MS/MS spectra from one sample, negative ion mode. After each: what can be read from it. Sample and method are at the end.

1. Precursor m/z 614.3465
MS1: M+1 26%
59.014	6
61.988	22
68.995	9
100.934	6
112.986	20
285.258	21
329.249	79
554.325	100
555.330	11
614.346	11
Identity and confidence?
Lipid: LPC 22:5 (C30H52NO7P, [M+HCOO]-). tR 4.8 min. Energy setting: 28.
Assigned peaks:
m/z 59.014 C2H3O2-
m/z 285.258 C21H33-
m/z 329.249 C22H33O2-
m/z 554.325 C29H49NO7P- loss of C2H4O2
m/z 614.346 C31H53NO9P- precursor

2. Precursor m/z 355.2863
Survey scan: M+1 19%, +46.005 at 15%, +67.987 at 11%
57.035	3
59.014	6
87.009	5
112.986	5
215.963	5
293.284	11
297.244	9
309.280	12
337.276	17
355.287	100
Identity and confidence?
Ion formula C21H39O4-; adduct and structure open. tR 5.1 min. Energy setting: 28.
Assigned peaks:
m/z 57.035 C3H5O-
m/z 59.014 C2H3O2-
m/z 87.009 C3H3O3-
m/z 293.284 C20H37O- loss of CH2O3
m/z 297.244 C18H33O3- loss of C3H6O
m/z 309.280 C20H37O2- loss of CH2O2
m/z 337.276 C21H37O3- loss of H2O
m/z 355.287 C21H39O4- precursor

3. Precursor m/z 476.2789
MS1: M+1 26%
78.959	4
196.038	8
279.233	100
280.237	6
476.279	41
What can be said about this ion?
[M-H]- of LPE 18:2, C23H44NO7P (rule-based lipid annotation). tR 4.8 min. Energy setting: 28.
Assigned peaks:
m/z 196.038 C5H11NO5P-
m/z 279.233 C18H31O2- loss of C5H12NO5P
m/z 476.279 C23H43NO7P- precursor

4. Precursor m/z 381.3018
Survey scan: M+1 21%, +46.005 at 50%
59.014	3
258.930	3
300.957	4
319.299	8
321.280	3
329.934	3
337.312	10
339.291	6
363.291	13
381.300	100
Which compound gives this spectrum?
Ion formula C23H41O4-; adduct and structure open. tR 5.0 min. Energy setting: 28.
Assigned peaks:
m/z 59.014 C2H3O2-
m/z 321.280 C21H37O2- loss of C2H4O2
m/z 337.312 C22H41O2- loss of CO2
m/z 339.291 C21H39O3- loss of C2H2O
m/z 363.291 C23H39O3- loss of H2O
m/z 381.300 C23H41O4- precursor

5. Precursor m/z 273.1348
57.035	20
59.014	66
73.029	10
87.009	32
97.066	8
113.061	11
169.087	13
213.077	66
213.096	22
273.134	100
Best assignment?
Ion formula C13H21O6-; adduct and structure open. tR 4.8 min. Energy setting: 28.
Assigned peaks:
m/z 57.035 C3H5O-
m/z 59.014 C2H3O2-
m/z 73.029 C3H5O2-
m/z 87.009 C3H3O3- loss of C10H18O3
m/z 97.066 C6H9O- loss of C7H12O5
m/z 113.061 C6H9O2- loss of C7H12O4
m/z 169.087 C9H13O3- loss of C4H8O3
m/z 213.077 C10H13O5- loss of C3H8O
m/z 273.134 C13H21O6- precursor

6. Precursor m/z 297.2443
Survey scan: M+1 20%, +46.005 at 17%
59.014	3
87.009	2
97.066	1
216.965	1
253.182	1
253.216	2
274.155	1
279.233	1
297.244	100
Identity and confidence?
Ion formula C18H33O3-; adduct and structure open. tR 5.0 min. Energy setting: 28.
Assigned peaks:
m/z 59.014 C2H3O2-
m/z 87.009 C3H3O3-
m/z 97.066 C6H9O-
m/z 253.182 C15H25O3- loss of C3H8
m/z 279.233 C18H31O2- loss of H2O
m/z 297.244 C18H33O3- precursor

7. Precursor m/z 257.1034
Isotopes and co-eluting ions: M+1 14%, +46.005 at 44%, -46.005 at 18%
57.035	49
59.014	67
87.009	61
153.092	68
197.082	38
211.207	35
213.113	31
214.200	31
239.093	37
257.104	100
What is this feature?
Ion formula C12H17O6-; adduct and structure open. tR 5.0 min. Energy setting: 28.
Assigned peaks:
m/z 57.035 C3H5O-
m/z 59.014 C2H3O2- loss of C10H14O4
m/z 87.009 C3H3O3- loss of C9H14O3
m/z 153.092 C9H13O2- loss of C3H4O4
m/z 197.082 C10H13O4- loss of C2H4O2
m/z 213.113 C11H17O4- loss of CO2
m/z 239.093 C12H15O5- loss of H2O
m/z 257.104 C12H17O6- precursor

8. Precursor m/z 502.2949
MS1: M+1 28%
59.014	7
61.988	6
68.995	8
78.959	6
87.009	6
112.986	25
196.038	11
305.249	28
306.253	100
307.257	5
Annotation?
Level 3: LPE 20:3 | C25H46NO7P | [M-H]-. The chain is known only by its carbons and double bonds. tR 5.1 min. Energy setting: 28.
Assigned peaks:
m/z 59.014 C2H3O2-
m/z 78.959 O3P-
m/z 87.009 C3H3O3-
m/z 196.038 C5H11NO5P-
m/z 305.249 C20H33O2- loss of C5H12NO5P

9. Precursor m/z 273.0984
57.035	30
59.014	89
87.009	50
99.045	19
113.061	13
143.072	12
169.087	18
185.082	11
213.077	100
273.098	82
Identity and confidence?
Ion formula C12H17O7-; adduct and structure open. tR 4.9 min. Energy setting: 28.
Assigned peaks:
m/z 57.035 C3H5O-
m/z 59.014 C2H3O2-
m/z 87.009 C3H3O3- loss of C9H14O4
m/z 99.045 C5H7O2- loss of C7H10O5
m/z 113.061 C6H9O2- loss of C6H8O5
m/z 143.072 C7H11O3- loss of C5H6O4
m/z 169.087 C9H13O3- loss of C3H4O4
m/z 185.082 C9H13O4- loss of C3H4O3
m/z 213.077 C10H13O5- loss of C2H4O2
m/z 273.098 C12H17O7- precursor

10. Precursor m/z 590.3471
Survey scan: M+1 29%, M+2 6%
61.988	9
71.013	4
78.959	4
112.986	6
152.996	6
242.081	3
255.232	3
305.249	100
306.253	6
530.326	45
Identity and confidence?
LPC 20:3, C28H52NO7P, [M+HCOO]-; lysophosphatidylcholine by its class-specific fragments. tR 4.8 min. Energy setting: 28.
Assigned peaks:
m/z 71.013 C3H3O2-
m/z 152.996 C3H6O5P-
m/z 305.249 C20H33O2-
m/z 530.326 C27H49NO7P- loss of C2H4O2

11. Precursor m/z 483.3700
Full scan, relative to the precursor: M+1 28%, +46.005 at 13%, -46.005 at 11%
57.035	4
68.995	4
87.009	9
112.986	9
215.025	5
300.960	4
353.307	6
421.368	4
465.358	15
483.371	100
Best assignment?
Ion formula C28H51O6-; adduct and structure open. tR 5.1 min. Energy setting: 28.
Assigned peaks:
m/z 57.035 C3H5O-
m/z 87.009 C3H3O3-
m/z 353.307 C22H41O3- loss of C6H10O3
m/z 421.368 C27H49O3- loss of CH2O3
m/z 465.358 C28H49O5- loss of H2O
m/z 483.371 C28H51O6- precursor

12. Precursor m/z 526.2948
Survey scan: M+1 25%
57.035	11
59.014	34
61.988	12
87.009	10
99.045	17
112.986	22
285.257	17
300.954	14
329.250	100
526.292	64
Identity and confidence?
lysophosphatidylethanolamine; LPE 22:5; C27H46NO7P; [M-H]-. tR 5.0 min. Energy setting: 28.
Assigned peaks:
m/z 57.035 C3H5O-
m/z 59.014 C2H3O2-
m/z 87.009 C3H3O3-
m/z 99.045 C5H7O2-
m/z 329.250 C22H33O2- loss of C5H12NO5P
m/z 526.292 C27H45NO7P- precursor

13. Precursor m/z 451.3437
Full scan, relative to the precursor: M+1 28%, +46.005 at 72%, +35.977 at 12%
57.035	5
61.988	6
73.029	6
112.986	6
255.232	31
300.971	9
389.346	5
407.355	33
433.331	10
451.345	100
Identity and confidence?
Tentative composition C27H47O5-. tR 4.8 min. Energy setting: 28.
Assigned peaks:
m/z 57.035 C3H5O-
m/z 73.029 C3H5O2-
m/z 255.232 C16H31O2- loss of C11H16O3
m/z 407.355 C26H47O3- loss of CO2
m/z 433.331 C27H45O4- loss of H2O
m/z 451.345 C27H47O5- precursor

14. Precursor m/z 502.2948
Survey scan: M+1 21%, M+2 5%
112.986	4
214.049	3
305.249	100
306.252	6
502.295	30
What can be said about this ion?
Level 3: LPE 20:3 | C25H46NO7P | [M-H]-. tR 5.0 min. Energy setting: 28.
Assigned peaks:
m/z 305.249 C20H33O2- loss of C5H12NO5P
m/z 502.295 C25H45NO7P- precursor

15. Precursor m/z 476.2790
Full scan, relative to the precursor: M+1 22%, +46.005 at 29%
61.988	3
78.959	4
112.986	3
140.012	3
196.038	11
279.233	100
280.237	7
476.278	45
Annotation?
Lipid: LPE 18:2 (C23H44NO7P, [M-H]-). The chain is known only by its carbons and double bonds. tR 4.9 min. Energy setting: 28.
Assigned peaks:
m/z 78.959 O3P-
m/z 196.038 C5H11NO5P-
m/z 279.233 C18H31O2- loss of C5H12NO5P
m/z 476.278 C23H43NO7P- precursor

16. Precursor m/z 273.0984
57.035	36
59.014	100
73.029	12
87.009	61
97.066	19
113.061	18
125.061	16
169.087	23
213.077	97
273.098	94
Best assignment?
Ion formula C12H17O7-; adduct and structure open. tR 5.1 min. Energy setting: 28.
Assigned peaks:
m/z 57.035 C3H5O-
m/z 59.014 C2H3O2-
m/z 73.029 C3H5O2-
m/z 87.009 C3H3O3- loss of C9H14O4
m/z 97.066 C6H9O- loss of C6H8O6
m/z 113.061 C6H9O2- loss of C6H8O5
m/z 125.061 C7H9O2- loss of C5H8O5
m/z 169.087 C9H13O3- loss of C3H4O4
m/z 213.077 C10H13O5- loss of C2H4O2
m/z 273.098 C12H17O7- precursor

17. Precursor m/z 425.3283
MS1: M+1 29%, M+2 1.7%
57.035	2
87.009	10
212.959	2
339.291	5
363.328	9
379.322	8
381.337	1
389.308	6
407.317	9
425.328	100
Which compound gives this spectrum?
Ion formula C25H45O5-; adduct and structure open. tR 4.9 min. Energy setting: 28.
Assigned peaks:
m/z 57.035 C3H5O-
m/z 87.009 C3H3O3-
m/z 339.291 C21H39O3- loss of C4H6O2
m/z 363.328 C24H43O2- loss of CH2O3
m/z 379.322 C24H43O3- loss of CH2O2
m/z 381.337 C24H45O3- loss of CO2
m/z 389.308 C25H41O3- loss of 2 H2O
m/z 407.317 C25H43O4- loss of H2O
m/z 425.328 C25H45O5- precursor

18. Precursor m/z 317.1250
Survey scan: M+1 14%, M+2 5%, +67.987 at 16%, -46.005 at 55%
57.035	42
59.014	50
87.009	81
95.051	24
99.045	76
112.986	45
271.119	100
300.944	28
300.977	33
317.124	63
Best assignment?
Ion formula C14H21O8-; adduct and structure open. tR 5.1 min. Energy setting: 28.
Assigned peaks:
m/z 57.035 C3H5O-
m/z 59.014 C2H3O2-
m/z 87.009 C3H3O3-
m/z 95.051 C6H7O-
m/z 99.045 C5H7O2-
m/z 271.119 C13H19O6- loss of CH2O2
m/z 317.124 C14H21O8- precursor

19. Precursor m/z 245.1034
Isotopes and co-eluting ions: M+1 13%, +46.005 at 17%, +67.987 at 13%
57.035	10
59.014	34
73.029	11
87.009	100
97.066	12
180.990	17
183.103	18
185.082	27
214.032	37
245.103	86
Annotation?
Ion formula C11H17O6-; adduct and structure open. tR 4.8 min. Energy setting: 28.
Assigned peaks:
m/z 57.035 C3H5O- loss of C8H12O5
m/z 59.014 C2H3O2- loss of C9H14O4
m/z 73.029 C3H5O2- loss of C8H12O4
m/z 87.009 C3H3O3- loss of C8H14O3
m/z 97.066 C6H9O- loss of C5H8O5
m/z 183.103 C10H15O3- loss of CH2O3
m/z 185.082 C9H13O4- loss of C2H4O2
m/z 245.103 C11H17O6- precursor

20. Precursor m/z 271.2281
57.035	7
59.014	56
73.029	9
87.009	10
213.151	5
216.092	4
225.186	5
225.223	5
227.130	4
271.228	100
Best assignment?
Ion formula C16H31O3-; adduct and structure open. tR 5.0 min. Energy setting: 28.
Assigned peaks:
m/z 57.035 C3H5O-
m/z 59.014 C2H3O2-
m/z 73.029 C3H5O2- loss of C13H26O
m/z 87.009 C3H3O3- loss of C13H28
m/z 213.151 C12H21O3- loss of C4H10
m/z 225.186 C14H25O2- loss of C2H6O
m/z 225.223 C15H29O- loss of CH2O2
m/z 271.228 C16H31O3- precursor

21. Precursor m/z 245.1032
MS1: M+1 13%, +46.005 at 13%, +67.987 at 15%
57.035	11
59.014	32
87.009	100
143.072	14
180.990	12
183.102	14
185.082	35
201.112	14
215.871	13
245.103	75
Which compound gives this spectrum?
Ion formula C11H17O6-; adduct and structure open. tR 5.0 min. Energy setting: 28.
Assigned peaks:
m/z 57.035 C3H5O- loss of C8H12O5
m/z 59.014 C2H3O2- loss of C9H14O4
m/z 87.009 C3H3O3- loss of C8H14O3
m/z 143.072 C7H11O3- loss of C4H6O3
m/z 183.102 C10H15O3- loss of CH2O3
m/z 185.082 C9H13O4- loss of C2H4O2
m/z 245.103 C11H17O6- precursor

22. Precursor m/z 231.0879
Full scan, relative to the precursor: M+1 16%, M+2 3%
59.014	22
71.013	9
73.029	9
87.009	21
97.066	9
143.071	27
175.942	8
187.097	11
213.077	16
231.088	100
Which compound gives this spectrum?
Ion formula C10H15O6-; adduct and structure open. tR 4.8 min. Energy setting: 28.
Assigned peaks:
m/z 59.014 C2H3O2- loss of C8H12O4
m/z 73.029 C3H5O2- loss of C7H10O4
m/z 87.009 C3H3O3- loss of C7H12O3
m/z 97.066 C6H9O- loss of C4H6O5
m/z 143.071 C7H11O3- loss of C3H4O3
m/z 187.097 C9H15O4- loss of CO2
m/z 213.077 C10H13O5- loss of H2O
m/z 231.088 C10H15O6- precursor

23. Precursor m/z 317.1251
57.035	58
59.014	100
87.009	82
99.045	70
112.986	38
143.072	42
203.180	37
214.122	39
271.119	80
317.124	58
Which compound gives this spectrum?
Ion formula C14H21O8-; adduct and structure open. tR 4.9 min. Energy setting: 28.
Assigned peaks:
m/z 57.035 C3H5O-
m/z 59.014 C2H3O2-
m/z 87.009 C3H3O3-
m/z 99.045 C5H7O2-
m/z 143.072 C7H11O3- loss of C7H10O5
m/z 271.119 C13H19O6- loss of CH2O2
m/z 317.124 C14H21O8- precursor

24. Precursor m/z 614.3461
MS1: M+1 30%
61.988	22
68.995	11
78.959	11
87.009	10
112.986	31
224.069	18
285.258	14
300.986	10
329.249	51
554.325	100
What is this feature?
Fragments are those of a lysophosphatidylcholine. Mass fits LPC 22:5, C30H52NO7P, as [M+HCOO]-. tR 5.0 min. Energy setting: 28.
Assigned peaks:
m/z 78.959 O3P-
m/z 87.009 C3H3O3-
m/z 224.069 C7H15NO5P-
m/z 329.249 C22H33O2-
m/z 554.325 C29H49NO7P- loss of C2H4O2

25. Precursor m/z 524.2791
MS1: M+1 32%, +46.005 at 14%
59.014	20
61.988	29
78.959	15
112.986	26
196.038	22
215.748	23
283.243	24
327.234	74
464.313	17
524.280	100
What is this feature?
Fragments are those of a lysophosphatidylethanolamine. Mass fits LPE 22:6, C27H44NO7P, as [M-H]-. tR 4.8 min. Energy setting: 28.
Assigned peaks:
m/z 59.014 C2H3O2-
m/z 78.959 O3P-
m/z 196.038 C5H11NO5P-
m/z 283.243 C21H31-
m/z 327.234 C22H31O2- loss of C5H12NO5P
m/z 524.280 C27H43NO7P- precursor

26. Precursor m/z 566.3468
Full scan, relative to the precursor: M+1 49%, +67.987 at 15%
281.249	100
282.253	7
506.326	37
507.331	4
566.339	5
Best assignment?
LPC 18:1, C26H52NO7P, [M+HCOO]-; lysophosphatidylcholine by its class-specific fragments. tR 5.1 min. Energy setting: 28.
Assigned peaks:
m/z 281.249 C18H33O2-
m/z 506.326 C25H49NO7P- loss of C2H4O2

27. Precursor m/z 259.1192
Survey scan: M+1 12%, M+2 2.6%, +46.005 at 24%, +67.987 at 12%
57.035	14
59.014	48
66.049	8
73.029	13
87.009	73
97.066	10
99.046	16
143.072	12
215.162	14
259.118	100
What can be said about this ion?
Ion formula C12H19O6-; adduct and structure open. tR 4.8 min. Energy setting: 28.
Assigned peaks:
m/z 57.035 C3H5O-
m/z 59.014 C2H3O2-
m/z 73.029 C3H5O2- loss of C9H14O4
m/z 87.009 C3H3O3- loss of C9H16O3
m/z 97.066 C6H9O- loss of C6H10O5
m/z 99.046 C5H7O2- loss of C7H12O4
m/z 143.072 C7H11O3- loss of C5H8O3
m/z 259.118 C12H19O6- precursor

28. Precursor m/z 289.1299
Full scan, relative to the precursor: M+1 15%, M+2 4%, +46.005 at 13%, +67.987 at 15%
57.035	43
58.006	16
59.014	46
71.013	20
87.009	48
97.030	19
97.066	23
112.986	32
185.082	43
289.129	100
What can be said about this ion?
Tentative composition C13H21O7-. tR 5.0 min. Energy setting: 28.
Assigned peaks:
m/z 57.035 C3H5O-
m/z 59.014 C2H3O2-
m/z 87.009 C3H3O3-
m/z 97.030 C5H5O2- loss of C8H16O5
m/z 97.066 C6H9O- loss of C7H12O6
m/z 185.082 C9H13O4- loss of C4H8O3
m/z 289.129 C13H21O7- precursor

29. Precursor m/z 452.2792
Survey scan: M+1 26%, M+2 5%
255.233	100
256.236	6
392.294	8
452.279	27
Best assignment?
[M-H]- of LPE 16:0, C21H44NO7P (rule-based lipid annotation). The spectrum gives chain length, not branching or attachment site. tR 5.1 min. Energy setting: 28.
Assigned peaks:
m/z 255.233 C16H31O2- loss of C5H12NO5P
m/z 452.279 C21H43NO7P- precursor

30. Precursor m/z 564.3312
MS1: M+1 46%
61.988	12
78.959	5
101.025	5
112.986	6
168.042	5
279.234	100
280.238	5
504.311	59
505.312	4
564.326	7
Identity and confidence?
LPC 18:2, C26H50NO7P, [M+HCOO]-; lysophosphatidylcholine by its class-specific fragments. Double-bond position and branching are not determined. tR 4.9 min. Energy setting: 28.
Assigned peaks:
m/z 78.959 O3P-
m/z 101.025 C4H5O3-
m/z 279.234 C18H31O2-
m/z 504.311 C25H47NO7P- loss of C2H4O2
m/z 564.326 C27H51NO9P- precursor

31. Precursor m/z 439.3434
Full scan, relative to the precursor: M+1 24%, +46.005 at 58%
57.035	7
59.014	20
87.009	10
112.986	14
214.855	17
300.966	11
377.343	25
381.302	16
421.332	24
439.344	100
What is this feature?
Ion formula C26H47O5-; adduct and structure open. tR 5.0 min. Energy setting: 28.
Assigned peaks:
m/z 57.035 C3H5O-
m/z 59.014 C2H3O2-
m/z 87.009 C3H3O3-
m/z 377.343 C25H45O2- loss of CH2O3
m/z 381.302 C23H41O4- loss of C3H6O
m/z 421.332 C26H45O4- loss of H2O
m/z 439.344 C26H47O5- precursor

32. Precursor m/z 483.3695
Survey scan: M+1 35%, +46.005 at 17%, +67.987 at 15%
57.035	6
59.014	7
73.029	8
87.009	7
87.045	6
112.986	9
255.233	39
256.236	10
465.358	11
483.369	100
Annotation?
Ion formula C28H51O6-; adduct and structure open. tR 5.0 min. Energy setting: 28.
Assigned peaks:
m/z 57.035 C3H5O-
m/z 59.014 C2H3O2-
m/z 73.029 C3H5O2-
m/z 87.009 C3H3O3-
m/z 87.045 C4H7O2-
m/z 255.233 C16H31O2-
m/z 465.358 C28H49O5- loss of H2O
m/z 483.369 C28H51O6- precursor

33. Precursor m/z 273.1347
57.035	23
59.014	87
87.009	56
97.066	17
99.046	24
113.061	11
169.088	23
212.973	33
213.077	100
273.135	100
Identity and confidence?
Ion formula C13H21O6-; adduct and structure open. tR 5.0 min. Energy setting: 28.
Assigned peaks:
m/z 57.035 C3H5O-
m/z 59.014 C2H3O2-
m/z 87.009 C3H3O3- loss of C10H18O3
m/z 97.066 C6H9O- loss of C7H12O5
m/z 99.046 C5H7O2- loss of C8H14O4
m/z 113.061 C6H9O2- loss of C7H12O4
m/z 169.088 C9H13O3- loss of C4H8O3
m/z 213.077 C10H13O5- loss of C3H8O
m/z 273.135 C13H21O6- precursor

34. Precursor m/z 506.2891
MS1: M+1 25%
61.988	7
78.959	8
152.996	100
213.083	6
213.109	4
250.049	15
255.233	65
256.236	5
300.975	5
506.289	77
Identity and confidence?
Likely formula C24H46NO8P ([M-H]-, ion C24H45NO8P-). Likely class: Glycerophospholipids. tR 4.9 min. Energy setting: 28.
Assigned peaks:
m/z 78.959 O3P-
m/z 152.996 C3H6O5P-
m/z 250.049 C8H13NO6P-
m/z 255.233 C16H31O2-
m/z 506.289 C24H45NO8P- precursor
Chance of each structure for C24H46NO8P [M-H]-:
CCCCCCCCCCCCCCCC(=O)OCC(COP(=O)(O)O)OC(=O)C1CCCN1 (in silico) (7%)
CCCCCCCCCCCCCCCC(=O)OCC(O)COP(=O)(O)OCCN=CCC=O (in silico) (5%)
C=CC(=O)NCCOP(=O)(O)OCC(O)COC(=O)CCCCCCCCCCCCCCC (in silico) (4%)
not listed (84%)

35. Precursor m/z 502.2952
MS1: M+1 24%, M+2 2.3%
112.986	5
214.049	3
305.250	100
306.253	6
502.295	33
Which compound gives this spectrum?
Lipid: LPE 20:3 (C25H46NO7P, [M-H]-). tR 4.8 min. Energy setting: 28.
Assigned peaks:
m/z 305.250 C20H33O2- loss of C5H12NO5P
m/z 502.295 C25H45NO7P- precursor

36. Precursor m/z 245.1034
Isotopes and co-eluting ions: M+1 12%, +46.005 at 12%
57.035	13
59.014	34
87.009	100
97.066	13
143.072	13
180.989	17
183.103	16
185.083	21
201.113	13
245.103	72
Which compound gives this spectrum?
Ion formula C11H17O6-; adduct and structure open. tR 4.9 min. Energy setting: 28.
Assigned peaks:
m/z 57.035 C3H5O- loss of C8H12O5
m/z 59.014 C2H3O2- loss of C9H14O4
m/z 87.009 C3H3O3- loss of C8H14O3
m/z 97.066 C6H9O- loss of C5H8O5
m/z 143.072 C7H11O3- loss of C4H6O3
m/z 183.103 C10H15O3- loss of CH2O3
m/z 185.083 C9H13O4- loss of C2H4O2
m/z 201.113 C10H17O4- loss of CO2
m/z 245.103 C11H17O6- precursor

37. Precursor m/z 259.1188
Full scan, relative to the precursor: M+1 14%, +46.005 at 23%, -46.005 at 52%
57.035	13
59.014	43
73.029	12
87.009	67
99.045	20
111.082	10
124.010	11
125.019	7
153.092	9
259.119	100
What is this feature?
Ion formula C12H19O6-; adduct and structure open. tR 5.0 min. Energy setting: 28.
Assigned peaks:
m/z 57.035 C3H5O-
m/z 59.014 C2H3O2-
m/z 73.029 C3H5O2- loss of C9H14O4
m/z 87.009 C3H3O3- loss of C9H16O3
m/z 99.045 C5H7O2- loss of C7H12O4
m/z 111.082 C7H11O- loss of C5H8O5
m/z 153.092 C9H13O2- loss of C3H6O4
m/z 259.119 C12H19O6- precursor

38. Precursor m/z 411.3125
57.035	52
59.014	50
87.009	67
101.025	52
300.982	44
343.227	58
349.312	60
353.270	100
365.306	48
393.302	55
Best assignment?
Ion formula C24H43O5-; adduct and structure open. tR 4.7 min. Energy setting: 28.
Assigned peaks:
m/z 57.035 C3H5O-
m/z 59.014 C2H3O2-
m/z 87.009 C3H3O3-
m/z 101.025 C4H5O3-
m/z 349.312 C23H41O2- loss of CH2O3
m/z 353.270 C21H37O4- loss of C3H6O
m/z 365.306 C23H41O3- loss of CH2O2
m/z 393.302 C24H41O4- loss of H2O

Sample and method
Species: Mus musculus
Acquired on: Thermo Q Exactive HF hybrid Orbitrap
Study design: Lipidomics of liver from wild-type and Cyp2c44 knockout mice on standard chow, testing whether loss of the epoxygenase changes hepatic lipid and fatty acid levels. Liver homogenates were analysed in positive and negative ionisation modes.
Material: liver
Medium: standard chow diet
Study: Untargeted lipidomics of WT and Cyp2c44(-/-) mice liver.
